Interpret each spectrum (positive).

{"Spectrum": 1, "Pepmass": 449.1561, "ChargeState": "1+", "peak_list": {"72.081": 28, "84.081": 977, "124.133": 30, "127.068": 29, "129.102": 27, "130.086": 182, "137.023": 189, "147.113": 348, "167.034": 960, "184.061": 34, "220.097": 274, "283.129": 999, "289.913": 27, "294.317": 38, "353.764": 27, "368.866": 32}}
C21H25N2O9+; most likely C21H24N2O9 as [M+H]+. No structure assigned. (p = 0.99). Elutes at 368 s.
Annotated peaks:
  m/z 84.081 C5H10N+
  m/z 130.086 C6H12NO2+
  m/z 137.023 C7H5O3+
  m/z 147.113 C6H15N2O2+
  m/z 167.034 C8H7O4+
  m/z 220.097 C12H14NO3+
  m/z 283.129 C13H19N2O5+

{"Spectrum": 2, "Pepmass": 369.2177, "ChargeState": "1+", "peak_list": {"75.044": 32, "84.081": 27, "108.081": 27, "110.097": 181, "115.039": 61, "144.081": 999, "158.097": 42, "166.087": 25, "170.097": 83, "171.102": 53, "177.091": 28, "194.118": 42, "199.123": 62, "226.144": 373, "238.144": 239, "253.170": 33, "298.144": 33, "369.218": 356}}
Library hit: Hirsutine; C22H28N2O3; [M+H]+; C(=COC)(C(=O)OC)C1CC2c3[nH]c4ccccc4c3CCN2CC1CC. Elutes at 369 s.
Annotated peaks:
  m/z 75.044 C3H7O2+
  m/z 84.081 C5H10N+ tetrahydropyridinium (piperidine type)
  m/z 108.081 C7H10N+
  m/z 110.097 C7H12N+
  m/z 115.039 C5H7O3+ (*C(=COC)C(=O)OC)
  m/z 144.081 C10H10N+
  m/z 158.097 C11H12N+
  m/z 166.087 C9H12NO2+
  m/z 170.097 C12H12N+
  m/z 171.102 C9H15O3+
  m/z 177.091 C11H13O2+
  m/z 194.118 C11H16NO2+
  m/z 199.123 C13H15N2+
  m/z 226.144 C12H20NO3+
  m/z 238.144 C13H20NO3+
  m/z 253.170 C17H21N2+ (*C1CC2c3[nH]c4ccccc4c3CCN2CC1CC)
  m/z 298.144 C18H20NO3+ loss of C4H9N
  m/z 369.218 precursor

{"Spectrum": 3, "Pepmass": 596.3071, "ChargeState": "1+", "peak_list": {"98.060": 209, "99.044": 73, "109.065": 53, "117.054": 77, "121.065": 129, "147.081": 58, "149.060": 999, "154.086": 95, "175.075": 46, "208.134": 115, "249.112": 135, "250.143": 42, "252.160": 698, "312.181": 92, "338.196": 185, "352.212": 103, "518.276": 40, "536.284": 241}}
Composition C30H46NO11+; not identified further. (p = 0.96). Elutes at 370 s.
Annotated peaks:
  m/z 98.060 C5H8NO+
  m/z 99.044 C5H7O2+
  m/z 109.065 C7H9O+
  m/z 117.054 C5H9O3+
  m/z 121.065 C8H9O+
  m/z 147.081 C10H11O+
  m/z 149.060 C9H9O2+
  m/z 154.086 C8H12NO2+
  m/z 175.075 C11H11O2+
  m/z 208.134 C12H18NO2+
  m/z 249.112 C14H17O4+
  m/z 250.143 C14H20NO3+
  m/z 252.160 C14H22NO3+
  m/z 312.181 C16H26NO5+
  m/z 338.196 C18H28NO5+
  m/z 352.212 C19H30NO5+
  m/z 518.276 C28H40NO8+ loss of C2H6O3
  m/z 536.284 C28H42NO9+ loss of C2H4O2

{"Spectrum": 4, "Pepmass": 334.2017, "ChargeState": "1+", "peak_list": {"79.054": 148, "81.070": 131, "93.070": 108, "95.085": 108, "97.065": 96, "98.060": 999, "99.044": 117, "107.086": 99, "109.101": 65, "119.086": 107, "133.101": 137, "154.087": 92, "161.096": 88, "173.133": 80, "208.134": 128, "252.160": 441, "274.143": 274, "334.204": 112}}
Composition C19H28NO4+; not identified further. (p = 1.00). Elutes at 370 s.
Annotated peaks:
  m/z 79.054 C6H7+
  m/z 81.070 C6H9+
  m/z 93.070 C7H9+
  m/z 95.085 C7H11+
  m/z 97.065 C6H9O+
  m/z 98.060 C5H8NO+
  m/z 99.044 C5H7O2+
  m/z 107.086 C8H11+
  m/z 109.101 C8H13+
  m/z 119.086 C9H11+
  m/z 133.101 C10H13+
  m/z 154.087 C8H12NO2+
  m/z 161.096 C11H13O+
  m/z 173.133 C13H17+
  m/z 208.134 C12H18NO2+
  m/z 252.160 C14H22NO3+ loss of C5H6O
  m/z 274.143 C16H20NO3+ loss of C3H8O
  m/z 334.204 precursor

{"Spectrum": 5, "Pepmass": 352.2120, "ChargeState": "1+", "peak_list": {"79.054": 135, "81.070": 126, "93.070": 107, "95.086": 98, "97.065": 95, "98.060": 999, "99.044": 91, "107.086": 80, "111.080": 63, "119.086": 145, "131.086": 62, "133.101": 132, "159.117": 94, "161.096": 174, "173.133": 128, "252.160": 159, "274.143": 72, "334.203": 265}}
Composition C19H30NO5+; not identified further. (p = 1.00). Elutes at 370 s.
Annotated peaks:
  m/z 79.054 C6H7+
  m/z 81.070 C6H9+
  m/z 93.070 C7H9+
  m/z 95.086 C7H11+
  m/z 97.065 C6H9O+
  m/z 98.060 C5H8NO+
  m/z 99.044 C5H7O2+
  m/z 107.086 C8H11+
  m/z 111.080 C7H11O+
  m/z 119.086 C9H11+
  m/z 131.086 C10H11+
  m/z 133.101 C10H13+
  m/z 159.117 C12H15+
  m/z 161.096 C11H13O+
  m/z 173.133 C13H17+
  m/z 252.160 C14H22NO3+
  m/z 274.143 C16H20NO3+ loss of C3H10O2

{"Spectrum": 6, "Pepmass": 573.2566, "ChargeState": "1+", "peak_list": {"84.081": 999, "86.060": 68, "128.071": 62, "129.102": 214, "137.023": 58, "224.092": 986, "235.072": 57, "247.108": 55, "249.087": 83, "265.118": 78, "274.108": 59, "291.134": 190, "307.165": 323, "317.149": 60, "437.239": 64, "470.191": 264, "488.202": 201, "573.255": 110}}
C28H37N4O9+; most likely C28H36N4O9 as [M+H]+. No structure assigned. (p = 0.93). Elutes at 372 s.
Annotated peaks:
  m/z 84.081 C5H10N+
  m/z 86.060 C4H8NO+
  m/z 128.071 C6H10NO2+
  m/z 129.102 C6H13N2O+
  m/z 137.023 C7H5O3+
  m/z 224.092 C11H14NO4+
  m/z 235.072 C11H11N2O4+
  m/z 247.108 C13H15N2O3+
  m/z 249.087 C12H13N2O4+
  m/z 265.118 C13H17N2O4+
  m/z 274.108 C15H16NO4+
  m/z 291.134 C15H19N2O4+
  m/z 307.165 C16H23N2O4+
  m/z 317.149 C17H21N2O4+
  m/z 437.239 C21H33N4O6+
  m/z 470.191 C24H28N3O7+
  m/z 488.202 C24H30N3O8+ loss of C4H7NO
  m/z 573.255 precursor

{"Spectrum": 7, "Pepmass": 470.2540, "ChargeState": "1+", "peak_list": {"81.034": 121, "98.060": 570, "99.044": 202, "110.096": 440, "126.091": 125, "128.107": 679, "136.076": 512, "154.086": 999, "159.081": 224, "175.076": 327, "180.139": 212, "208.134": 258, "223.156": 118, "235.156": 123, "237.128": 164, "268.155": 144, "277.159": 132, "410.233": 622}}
Composition C27H36NO6+; not identified further. (p = 0.99). Elutes at 373 s.
Annotated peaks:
  m/z 81.034 C5H5O+
  m/z 98.060 C5H8NO+
  m/z 99.044 C5H7O2+
  m/z 110.096 C7H12N+
  m/z 126.091 C7H12NO+
  m/z 128.107 C7H14NO+
  m/z 136.076 C8H10NO+
  m/z 154.086 C8H12NO2+
  m/z 159.081 C11H11O+
  m/z 175.076 C11H11O2+
  m/z 180.139 C11H18NO+
  m/z 208.134 C12H18NO2+
  m/z 223.156 C13H21NO2+•
  m/z 235.156 C14H21NO2+•
  m/z 237.128 C17H17O+
  m/z 268.155 C14H22NO4+
  m/z 277.159 C20H21O+
  m/z 410.233 C25H32NO4+ loss of C2H4O2

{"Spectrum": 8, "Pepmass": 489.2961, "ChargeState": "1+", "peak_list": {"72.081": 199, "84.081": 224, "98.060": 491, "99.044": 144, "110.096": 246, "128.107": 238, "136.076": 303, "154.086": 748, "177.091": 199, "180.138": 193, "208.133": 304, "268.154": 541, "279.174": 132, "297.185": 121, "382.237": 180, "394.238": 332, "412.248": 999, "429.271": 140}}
Composition C27H41N2O6+; not identified further. (p = 1.00). Elutes at 373 s.
Annotated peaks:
  m/z 72.081 C4H10N+
  m/z 84.081 C5H10N+
  m/z 98.060 C5H8NO+
  m/z 99.044 C5H7O2+
  m/z 110.096 C7H12N+
  m/z 128.107 C7H14NO+
  m/z 136.076 C8H10NO+
  m/z 154.086 C8H12NO2+
  m/z 177.091 C11H13O2+
  m/z 180.138 C11H18NO+
  m/z 208.133 C12H18NO2+
  m/z 268.154 C14H22NO4+
  m/z 279.174 C20H23O+
  m/z 297.185 C20H25O2+
  m/z 382.237 C24H32NO3+
  m/z 394.238 C25H32NO3+ loss of C2H9NO3
  m/z 412.248 C25H34NO4+ loss of C2H7NO2

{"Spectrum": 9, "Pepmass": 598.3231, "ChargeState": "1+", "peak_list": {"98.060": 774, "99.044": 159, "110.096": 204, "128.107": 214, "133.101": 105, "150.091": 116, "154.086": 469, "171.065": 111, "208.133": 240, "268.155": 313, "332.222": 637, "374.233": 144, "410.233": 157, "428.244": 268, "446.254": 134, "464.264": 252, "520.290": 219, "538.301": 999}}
Composition C30H48NO11+; not identified further. (p = 1.00). Elutes at 373 s.
Annotated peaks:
  m/z 98.060 C5H8NO+
  m/z 99.044 C5H7O2+
  m/z 110.096 C7H12N+
  m/z 128.107 C7H14NO+
  m/z 133.101 C10H13+
  m/z 150.091 C9H12NO+
  m/z 154.086 C8H12NO2+
  m/z 171.065 C8H11O4+
  m/z 208.133 C12H18NO2+
  m/z 268.155 C14H22NO4+
  m/z 332.222 C20H30NO3+
  m/z 374.233 C22H32NO4+
  m/z 446.254 C25H36NO6+
  m/z 464.264 C25H38NO7+
  m/z 520.290 C28H42NO8+ loss of C2H6O3
  m/z 538.301 C28H44NO9+ loss of C2H4O2

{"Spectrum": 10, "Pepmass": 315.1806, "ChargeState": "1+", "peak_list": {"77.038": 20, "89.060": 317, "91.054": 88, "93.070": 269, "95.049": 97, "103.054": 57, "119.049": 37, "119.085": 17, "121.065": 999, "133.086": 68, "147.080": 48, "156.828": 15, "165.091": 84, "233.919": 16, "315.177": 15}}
Composition C16H27O6+; not identified further. (p = 1.00). Elutes at 375 s.
Annotated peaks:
  m/z 89.060 C4H9O2+
  m/z 91.054 C7H7+
  m/z 93.070 C7H9+
  m/z 95.049 C6H7O+
  m/z 103.054 C8H7+
  m/z 121.065 C8H9O+
  m/z 133.086 C6H13O3+
  m/z 147.080 C10H11O+
  m/z 165.091 C10H13O2+
  m/z 315.177 precursor

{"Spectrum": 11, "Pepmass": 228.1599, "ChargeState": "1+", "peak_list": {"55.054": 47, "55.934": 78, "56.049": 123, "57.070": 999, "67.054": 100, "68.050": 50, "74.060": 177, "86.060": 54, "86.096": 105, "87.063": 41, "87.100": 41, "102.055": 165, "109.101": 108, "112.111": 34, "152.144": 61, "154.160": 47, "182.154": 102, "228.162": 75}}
C12H22NO3+; most likely C12H21NO3 as [M+H]+. No structure assigned. (p = 0.98). Elutes at 376 s.
Annotated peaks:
  m/z 55.054 C4H7+
  m/z 56.049 C3H6N+
  m/z 57.070 C4H9+
  m/z 67.054 C5H7+
  m/z 68.050 C4H6N+
  m/z 74.060 C3H8NO+
  m/z 86.060 C4H8NO+
  m/z 86.096 C5H12N+
  m/z 102.055 C4H8NO2+
  m/z 109.101 C8H13+
  m/z 152.144 C10H18N+ loss of C2H4O3
  m/z 154.160 C10H20N+ loss of C2H2O3
  m/z 182.154 C11H20NO+ loss of CH2O2
  m/z 228.162 precursor
Possible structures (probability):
  C8-homoserine lactone, CCCCCCCC(=O)NC1CCOC1=O as [M+H]+: 30%
  N-(octanoyl)-homoserine, CCCCCCCC(=O)NC(CCO)C(=O)O as [M+H-H2O]+: 4%
  other: 66%

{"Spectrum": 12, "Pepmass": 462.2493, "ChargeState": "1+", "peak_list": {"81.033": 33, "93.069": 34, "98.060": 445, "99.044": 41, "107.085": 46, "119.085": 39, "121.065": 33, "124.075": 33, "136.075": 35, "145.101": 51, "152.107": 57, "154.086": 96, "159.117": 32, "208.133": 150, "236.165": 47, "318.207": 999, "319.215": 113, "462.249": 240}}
Composition C25H36NO7+; not identified further. (p = 0.99). Elutes at 380 s.
Annotated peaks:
  m/z 98.060 C5H8NO+
  m/z 99.044 C5H7O2+
  m/z 107.085 C8H11+
  m/z 145.101 C11H13+
  m/z 152.107 C9H14NO+
  m/z 154.086 C8H12NO2+
  m/z 208.133 C12H18NO2+
  m/z 236.165 C14H22NO2+
  m/z 318.207 C19H28NO3+
  m/z 319.215 C19H29NO3+•
  m/z 462.249 precursor

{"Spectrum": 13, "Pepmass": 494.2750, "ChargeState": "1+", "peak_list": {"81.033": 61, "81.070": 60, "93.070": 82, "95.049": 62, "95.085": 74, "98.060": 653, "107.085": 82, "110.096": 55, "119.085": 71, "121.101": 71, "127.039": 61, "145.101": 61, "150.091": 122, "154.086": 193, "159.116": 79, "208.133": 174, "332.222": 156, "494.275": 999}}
Composition C26H40NO8+; not identified further. (p = 0.95). Elutes at 381 s.
Annotated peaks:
  m/z 81.033 C5H5O+
  m/z 81.070 C6H9+
  m/z 93.070 C7H9+
  m/z 95.049 C6H7O+
  m/z 95.085 C7H11+
  m/z 98.060 C5H8NO+
  m/z 107.085 C8H11+
  m/z 110.096 C7H12N+
  m/z 119.085 C9H11+
  m/z 121.101 C9H13+
  m/z 127.039 C6H7O3+
  m/z 145.101 C11H13+
  m/z 150.091 C9H12NO+
  m/z 154.086 C8H12NO2+
  m/z 159.116 C12H15+
  m/z 208.133 C12H18NO2+
  m/z 332.222 C20H30NO3+
  m/z 494.275 precursor

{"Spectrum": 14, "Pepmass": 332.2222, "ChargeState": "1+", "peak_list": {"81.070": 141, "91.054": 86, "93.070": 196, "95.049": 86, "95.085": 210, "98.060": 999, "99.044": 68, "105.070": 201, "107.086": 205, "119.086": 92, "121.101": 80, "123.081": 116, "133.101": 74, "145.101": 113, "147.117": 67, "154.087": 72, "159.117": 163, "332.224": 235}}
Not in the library, but it fragments like 21-hydroxyprogesterone64-85-7 (CC12CCC(=O)C=C1CCC1C2CCC2(C)C(C(=O)CO)CCC12) offset by +0.9952 = +N -CH. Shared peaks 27, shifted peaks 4. That gives C20H29NO3 ([M+H]+). The link is tentative. May be an in-source fragment of scan 13. Elutes at 381 s.
Annotated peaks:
  m/z 81.070 C6H9+
  m/z 91.054 C7H7+
  m/z 93.070 C7H9+
  m/z 95.049 C6H7O+
  m/z 95.085 C7H11+
  m/z 98.060 C5H8NO+
  m/z 105.070 C8H9+
  m/z 107.086 C8H11+
  m/z 119.086 C9H11+
  m/z 121.101 C9H13+
  m/z 123.081 C8H11O+
  m/z 133.101 C10H13+
  m/z 145.101 C11H13+
  m/z 147.117 C11H15+
  m/z 159.117 C12H15+
  m/z 332.224 precursor

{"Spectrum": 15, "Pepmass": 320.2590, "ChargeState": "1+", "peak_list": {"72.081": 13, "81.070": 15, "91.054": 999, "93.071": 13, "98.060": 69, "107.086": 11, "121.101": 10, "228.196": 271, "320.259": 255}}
C20H34NO2+; most likely C20H34NO2 as [M]+. No structure assigned. (p = 0.85). Elutes at 384 s.
Annotated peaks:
  m/z 91.054 C7H7+
  m/z 98.060 C5H8NO+
  m/z 228.196 C13H26NO2+ loss of C7H8
  m/z 320.259 precursor
Possible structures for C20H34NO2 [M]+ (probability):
  C[N+](C)(CCCCCCCCCCC(=O)O)Cc1ccccc1 (in silico): 16%
  other: 84%

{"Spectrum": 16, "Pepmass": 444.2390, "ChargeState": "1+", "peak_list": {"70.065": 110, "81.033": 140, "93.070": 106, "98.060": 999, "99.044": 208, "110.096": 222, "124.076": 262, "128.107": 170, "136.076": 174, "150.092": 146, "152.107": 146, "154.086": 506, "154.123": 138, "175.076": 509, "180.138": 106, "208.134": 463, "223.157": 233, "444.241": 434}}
Composition C25H34NO6+; not identified further. (p = 0.93). Elutes at 385 s.
Annotated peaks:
  m/z 70.065 C4H8N+
  m/z 81.033 C5H5O+
  m/z 93.070 C7H9+
  m/z 98.060 C5H8NO+
  m/z 99.044 C5H7O2+
  m/z 110.096 C7H12N+
  m/z 124.076 C7H10NO+
  m/z 128.107 C7H14NO+
  m/z 136.076 C8H10NO+
  m/z 150.092 C9H12NO+
  m/z 152.107 C9H14NO+
  m/z 154.086 C8H12NO2+
  m/z 154.123 C9H16NO+
  m/z 175.076 C11H11O2+
  m/z 180.138 C11H18NO+
  m/z 208.134 C12H18NO2+
  m/z 223.157 C13H21NO2+•
  m/z 444.241 precursor

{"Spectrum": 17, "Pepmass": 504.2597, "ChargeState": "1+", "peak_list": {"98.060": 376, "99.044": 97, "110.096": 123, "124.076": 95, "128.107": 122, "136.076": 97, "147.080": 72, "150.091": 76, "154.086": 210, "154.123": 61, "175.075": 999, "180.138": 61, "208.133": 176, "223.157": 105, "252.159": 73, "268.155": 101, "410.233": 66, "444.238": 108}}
Composition C27H38NO8+; not identified further. (p = 0.94). Elutes at 385 s.
Annotated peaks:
  m/z 98.060 C5H8NO+
  m/z 99.044 C5H7O2+
  m/z 110.096 C7H12N+
  m/z 124.076 C7H10NO+
  m/z 128.107 C7H14NO+
  m/z 136.076 C8H10NO+
  m/z 147.080 C10H11O+
  m/z 150.091 C9H12NO+
  m/z 154.086 C8H12NO2+
  m/z 154.123 C9H16NO+
  m/z 175.075 C11H11O2+
  m/z 180.138 C11H18NO+
  m/z 208.133 C12H18NO2+
  m/z 223.157 C13H21NO2+•
  m/z 252.159 C14H22NO3+
  m/z 268.155 C14H22NO4+
  m/z 410.233 C25H32NO4+ loss of C2H6O4
  m/z 444.238 C25H34NO6+ loss of C2H4O2

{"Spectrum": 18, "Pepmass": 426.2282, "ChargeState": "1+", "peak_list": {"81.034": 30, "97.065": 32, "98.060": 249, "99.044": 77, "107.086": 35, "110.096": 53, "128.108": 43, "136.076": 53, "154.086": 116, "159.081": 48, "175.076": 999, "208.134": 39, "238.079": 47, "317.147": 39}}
Tentative composition C25H32NO5+. (p = 0.68). Elutes at 386 s.
Annotated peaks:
  m/z 98.060 C5H8NO+
  m/z 99.044 C5H7O2+
  m/z 110.096 C7H12N+
  m/z 128.108 C7H14NO+
  m/z 136.076 C8H10NO+
  m/z 154.086 C8H12NO2+
  m/z 159.081 C11H11O+
  m/z 175.076 C11H11O2+

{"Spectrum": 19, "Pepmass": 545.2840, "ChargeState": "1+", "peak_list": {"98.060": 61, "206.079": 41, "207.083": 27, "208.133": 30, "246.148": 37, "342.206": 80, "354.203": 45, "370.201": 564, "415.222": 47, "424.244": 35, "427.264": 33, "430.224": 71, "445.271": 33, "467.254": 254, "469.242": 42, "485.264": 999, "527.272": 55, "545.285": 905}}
Composition C27H42N2NaO8+; not identified further. Another ion of the same compound would help confirm this. (p = 0.97). Elutes at 386 s.
Annotated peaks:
  m/z 98.060 C5H8NO+
  m/z 206.079 C9H13NNaO3+
  m/z 342.206 C21H28NO3+
  m/z 354.203 C20H29NNaO3+
  m/z 370.201 C22H28NO4+
  m/z 527.272 C27H40N2NaO7+ loss of H2O
  m/z 545.285 precursor

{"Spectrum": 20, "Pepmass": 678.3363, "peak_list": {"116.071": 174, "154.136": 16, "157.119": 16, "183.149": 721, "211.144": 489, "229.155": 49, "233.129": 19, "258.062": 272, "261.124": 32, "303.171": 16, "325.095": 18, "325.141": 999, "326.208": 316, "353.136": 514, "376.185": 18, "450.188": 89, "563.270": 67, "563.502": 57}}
No annotation. Elutes at 388 s.

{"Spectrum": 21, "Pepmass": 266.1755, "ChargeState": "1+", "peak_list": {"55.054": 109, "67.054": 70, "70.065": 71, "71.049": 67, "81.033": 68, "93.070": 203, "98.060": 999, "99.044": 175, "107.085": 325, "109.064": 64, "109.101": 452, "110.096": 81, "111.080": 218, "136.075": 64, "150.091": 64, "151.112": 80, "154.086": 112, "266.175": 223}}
Composition C15H24NO3+; not identified further. (p = 1.00). Elutes at 389 s.
Annotated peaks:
  m/z 55.054 C4H7+
  m/z 67.054 C5H7+
  m/z 70.065 C4H8N+
  m/z 71.049 C4H7O+
  m/z 81.033 C5H5O+
  m/z 93.070 C7H9+
  m/z 98.060 C5H8NO+
  m/z 99.044 C5H7O2+
  m/z 107.085 C8H11+
  m/z 109.064 C7H9O+
  m/z 109.101 C8H13+
  m/z 110.096 C7H12N+
  m/z 111.080 C7H11O+
  m/z 136.075 C8H10NO+
  m/z 150.091 C9H12NO+
  m/z 151.112 C10H15O+
  m/z 154.086 C8H12NO2+
  m/z 266.175 precursor

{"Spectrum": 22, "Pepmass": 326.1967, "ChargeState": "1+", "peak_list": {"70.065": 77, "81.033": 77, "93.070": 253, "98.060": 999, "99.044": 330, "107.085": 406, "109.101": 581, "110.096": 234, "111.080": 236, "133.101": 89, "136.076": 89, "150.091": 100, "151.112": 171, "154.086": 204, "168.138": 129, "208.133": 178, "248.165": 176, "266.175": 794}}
Composition C17H28NO5+; not identified further. (p = 0.99). Elutes at 390 s.
Annotated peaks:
  m/z 70.065 C4H8N+
  m/z 81.033 C5H5O+
  m/z 93.070 C7H9+
  m/z 98.060 C5H8NO+
  m/z 99.044 C5H7O2+
  m/z 107.085 C8H11+
  m/z 109.101 C8H13+
  m/z 110.096 C7H12N+
  m/z 111.080 C7H11O+
  m/z 133.101 C10H13+
  m/z 136.076 C8H10NO+
  m/z 150.091 C9H12NO+
  m/z 151.112 C10H15O+
  m/z 154.086 C8H12NO2+
  m/z 168.138 C10H18NO+
  m/z 208.133 C12H18NO2+
  m/z 248.165 C15H22NO2+ loss of C2H6O3
  m/z 266.175 C15H24NO3+ loss of C2H4O2

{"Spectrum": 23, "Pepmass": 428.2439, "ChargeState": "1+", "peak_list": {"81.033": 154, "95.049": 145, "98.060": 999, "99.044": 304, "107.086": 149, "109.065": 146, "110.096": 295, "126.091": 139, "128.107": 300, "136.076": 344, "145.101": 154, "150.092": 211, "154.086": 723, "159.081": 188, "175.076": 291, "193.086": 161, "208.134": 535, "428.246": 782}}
Not annotated. Elutes at 390 s.

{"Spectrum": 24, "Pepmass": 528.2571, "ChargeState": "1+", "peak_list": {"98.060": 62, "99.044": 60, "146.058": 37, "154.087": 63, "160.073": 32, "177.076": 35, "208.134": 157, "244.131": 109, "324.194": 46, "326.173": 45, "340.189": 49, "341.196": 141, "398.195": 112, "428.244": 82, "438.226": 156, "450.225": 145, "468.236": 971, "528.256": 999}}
C27H39NNaO8+; most likely C27H39NO8 as [M+Na]+. No structure assigned. (p = 1.00). Elutes at 391 s.
Annotated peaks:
  m/z 98.060 C5H8NO+
  m/z 99.044 C5H7O2+
  m/z 154.087 C8H12NO2+
  m/z 208.134 C12H18NO2+
  m/z 244.131 C13H19NNaO2+
  m/z 324.194 C19H27NNaO2+
  m/z 326.173 C18H25NNaO3+
  m/z 340.189 C19H27NNaO3+
  m/z 341.196 C18H29O6+
  m/z 428.244 C25H34NO5+
  m/z 450.225 C25H33NNaO5+ loss of C2H6O3
  m/z 468.236 C25H35NNaO6+ loss of C2H4O2
  m/z 528.256 precursor

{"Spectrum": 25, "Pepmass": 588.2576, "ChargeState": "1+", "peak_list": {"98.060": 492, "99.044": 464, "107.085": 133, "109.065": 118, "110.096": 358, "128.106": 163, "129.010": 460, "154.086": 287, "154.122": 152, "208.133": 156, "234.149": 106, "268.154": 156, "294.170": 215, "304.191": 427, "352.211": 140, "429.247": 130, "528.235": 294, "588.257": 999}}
Composition C28H43ClNO10+; not identified further. (p = 0.91). Elutes at 391 s.
Annotated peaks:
  m/z 98.060 C5H8NO+
  m/z 99.044 C5H7O2+
  m/z 107.085 C8H11+
  m/z 109.065 C7H9O+
  m/z 110.096 C7H12N+
  m/z 128.106 C7H14NO+
  m/z 129.010 C6H6ClO+
  m/z 154.086 C8H12NO2+
  m/z 154.122 C9H16NO+
  m/z 208.133 C12H18NO2+
  m/z 234.149 C14H20NO2+
  m/z 268.154 C14H22NO4+
  m/z 294.170 C16H24NO4+
  m/z 304.191 C18H26NO3+
  m/z 352.211 C19H30NO5+
  m/z 429.247 C22H37O8+
  m/z 528.235 C26H39ClNO8+ loss of C2H4O2
  m/z 588.257 precursor

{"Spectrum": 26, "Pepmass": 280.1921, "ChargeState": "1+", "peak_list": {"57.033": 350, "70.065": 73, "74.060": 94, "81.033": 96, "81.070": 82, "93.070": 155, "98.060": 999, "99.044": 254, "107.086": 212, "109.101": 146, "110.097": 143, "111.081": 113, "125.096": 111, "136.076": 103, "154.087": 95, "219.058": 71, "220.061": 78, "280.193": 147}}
Composition C16H26NO3+; not identified further. (p = 0.99). Elutes at 393 s.
Annotated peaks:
  m/z 57.033 C3H5O+
  m/z 70.065 C4H8N+
  m/z 74.060 C3H8NO+
  m/z 81.033 C5H5O+
  m/z 81.070 C6H9+
  m/z 93.070 C7H9+
  m/z 98.060 C5H8NO+
  m/z 99.044 C5H7O2+
  m/z 107.086 C8H11+
  m/z 109.101 C8H13+
  m/z 110.097 C7H12N+
  m/z 111.081 C7H11O+
  m/z 125.096 C8H13O+
  m/z 136.076 C8H10NO+
  m/z 154.087 C8H12NO2+
  m/z 280.193 precursor

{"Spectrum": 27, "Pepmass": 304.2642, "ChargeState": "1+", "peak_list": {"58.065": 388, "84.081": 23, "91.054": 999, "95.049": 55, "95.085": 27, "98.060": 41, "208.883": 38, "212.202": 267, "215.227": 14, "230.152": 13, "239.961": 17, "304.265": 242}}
C20H34NO+; most likely C20H34NO as [M]+. No structure assigned. (p = 0.94). Elutes at 397 s.
Annotated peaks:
  m/z 58.065 C3H8N+
  m/z 91.054 C7H7+
  m/z 95.049 C6H7O+
  m/z 98.060 C5H8NO+
  m/z 212.202 C13H26NO+ loss of C7H8
  m/z 304.265 precursor
Possible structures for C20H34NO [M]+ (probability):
  CC(=O)CCCCCCCCC[N+](C)(C)Cc1ccccc1 (in silico): 22%
  other: 78%

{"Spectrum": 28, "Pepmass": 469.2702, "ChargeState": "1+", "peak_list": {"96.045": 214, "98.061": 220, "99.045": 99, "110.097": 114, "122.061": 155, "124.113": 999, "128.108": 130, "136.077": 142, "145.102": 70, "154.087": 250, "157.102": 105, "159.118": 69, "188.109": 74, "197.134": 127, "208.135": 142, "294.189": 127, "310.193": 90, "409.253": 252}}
Composition C27H37N2O5+; not identified further. Another ion of the same compound would help confirm this. (p = 0.92). Elutes at 397 s.
Annotated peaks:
  m/z 96.045 C5H6NO+
  m/z 98.061 C5H8NO+
  m/z 99.045 C5H7O2+
  m/z 110.097 C7H12N+
  m/z 122.061 C7H8NO+
  m/z 124.113 C8H14N+
  m/z 128.108 C7H14NO+
  m/z 136.077 C8H10NO+
  m/z 145.102 C11H13+

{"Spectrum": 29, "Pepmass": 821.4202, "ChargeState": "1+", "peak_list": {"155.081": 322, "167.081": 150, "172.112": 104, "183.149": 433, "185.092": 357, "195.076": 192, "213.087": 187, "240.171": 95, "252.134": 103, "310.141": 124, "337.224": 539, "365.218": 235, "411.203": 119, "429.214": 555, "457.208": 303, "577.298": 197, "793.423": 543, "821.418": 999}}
C41H57N8O10+; most likely C41H56N8O10 as [M+H]+. No structure assigned. (p = 0.97). Elutes at 397 s.
Annotated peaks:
  m/z 155.081 C7H11N2O2+
  m/z 167.081 C8H11N2O2+
  m/z 172.112 C12H14N+
  m/z 183.149 C10H19N2O+
  m/z 185.092 C8H13N2O3+
  m/z 195.076 C9H11N2O3+
  m/z 213.087 C9H13N2O4+
  m/z 240.171 C12H22N3O2+
  m/z 252.134 C12H18N3O3+
  m/z 337.224 C17H29N4O3+
  m/z 793.423 C40H57N8O9+ loss of CO
  m/z 821.418 precursor

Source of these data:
Source: Burkholderia
Instrument: Orbitrap ID-X
Extract: butanol
Medium: M9
Method: Orbitrap ID-X LC-MS/MS
Title: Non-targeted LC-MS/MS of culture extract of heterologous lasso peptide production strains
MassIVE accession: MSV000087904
